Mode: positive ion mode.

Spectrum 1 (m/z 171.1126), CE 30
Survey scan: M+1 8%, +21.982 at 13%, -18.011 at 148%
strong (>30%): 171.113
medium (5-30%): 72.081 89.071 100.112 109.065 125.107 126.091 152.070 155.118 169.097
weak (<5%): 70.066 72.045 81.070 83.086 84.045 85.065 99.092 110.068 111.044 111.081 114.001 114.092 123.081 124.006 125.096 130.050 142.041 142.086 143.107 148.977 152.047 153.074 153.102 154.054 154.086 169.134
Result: Composition C8H15N2O2+; not identified further. (p = 0.99). RT = 11.6 min.
Peak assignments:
  70.066: C4H8N+ (loss of C4H7NO2)
  72.045: C3H6NO+ (loss of C5H9NO)
  72.081: C4H10N+ (loss of C4H5NO2)
  81.070: C6H9+ (loss of C2H6N2O2)
  83.086: C6H11+ (loss of C2H4N2O2)
  84.045: C4H6NO+ (loss of C4H9NO)
  85.065: C5H9O+ (loss of C3H6N2O)
  89.071: C3H9N2O+ (loss of C5H6O)
  99.092: C5H11N2+ (loss of C3H4O2)
  100.112: C6H14N+ (loss of C2HNO2)
  109.065: C7H9O+ (loss of CH6N2O)
  111.044: C6H7O2+ (loss of C2H8N2)
  111.081: C7H11O+ (loss of CH4N2O)
  114.092: C6H12NO+ (loss of C2H3NO)
  125.107: C7H13N2+ (loss of CH2O2)
  126.091: C7H12NO+ (loss of CH3NO)
  142.086: C7H12NO2+ (loss of CH3N)
  153.102: C8H13N2O+ (loss of H2O)
  154.086: C8H12NO2+ (loss of NH3)
  171.113: precursor

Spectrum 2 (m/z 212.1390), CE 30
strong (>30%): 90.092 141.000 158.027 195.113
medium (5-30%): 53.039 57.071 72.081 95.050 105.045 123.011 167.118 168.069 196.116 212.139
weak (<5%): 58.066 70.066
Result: Composition C10H18N3O2+; not identified further. (p = 0.93). RT = 11.6 min.
Peak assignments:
  53.039: C4H5+ (loss of C6H13N3O2)
  57.071: C4H9+ (loss of C6H9N3O2)
  58.066: C3H8N+ (loss of C7H10N2O2)
  70.066: C4H8N+ (loss of C6H10N2O2)
  72.081: C4H10N+ (loss of C6H8N2O2)
  90.092: C4H12NO+ (loss of C6H6N2O)
  95.050: C6H7O+ (loss of C4H11N3O)
  105.045: C6H5N2+ (loss of C4H13NO2)
  167.118: C9H15N2O+ (loss of CH3NO)
  195.113: C10H15N2O2+ (loss of NH3)
  212.139: precursor
Structure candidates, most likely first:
  34% NCCCC1NC(=O)C2CCCN2C1=O as [M+H]+
  7% O=C1C2CCCN2C(=O)C2CCCN12 as [M+NH4]+
  59% something else

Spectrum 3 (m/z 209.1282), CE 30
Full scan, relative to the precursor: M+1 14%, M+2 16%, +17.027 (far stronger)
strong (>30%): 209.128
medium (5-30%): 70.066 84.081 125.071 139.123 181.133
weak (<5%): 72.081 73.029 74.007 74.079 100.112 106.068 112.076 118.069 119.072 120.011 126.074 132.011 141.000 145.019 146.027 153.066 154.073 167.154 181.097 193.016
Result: Composition C11H17N2O2+; not identified further. Likely class: Carboxylic acids and derivatives. (p = 0.99). RT = 11.6 min.
Peak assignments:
  70.066: C4H8N+ (loss of C7H9NO2)
  72.081: C4H10N+ (loss of C7H7NO2)
  73.029: C3H5O2+ (loss of C8H12N2)
  84.081: C5H10N+ (loss of C6H7NO2)
  112.076: C6H10NO+ (loss of C5H7NO)
  125.071: C6H9N2O+ (loss of C5H8O)
  139.123: C8H15N2+ (loss of C3H2O2)
  153.066: C7H9N2O2+ (loss of C4H8)
  181.097: C9H13N2O2+ (loss of C2H4)
  181.133: C10H17N2O+ (loss of CO)
  209.128: precursor

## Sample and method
Source: Mus musculus gut microbiota
Instrument: Thermo Q Exactive Orbitrap
Dose: 4 g/L
Time: 24 h
Method: HILIC positive mode
Treatment: 13C-inulin
Material: culture medium of fecal microbiota
This injection: matrix: Media
Study: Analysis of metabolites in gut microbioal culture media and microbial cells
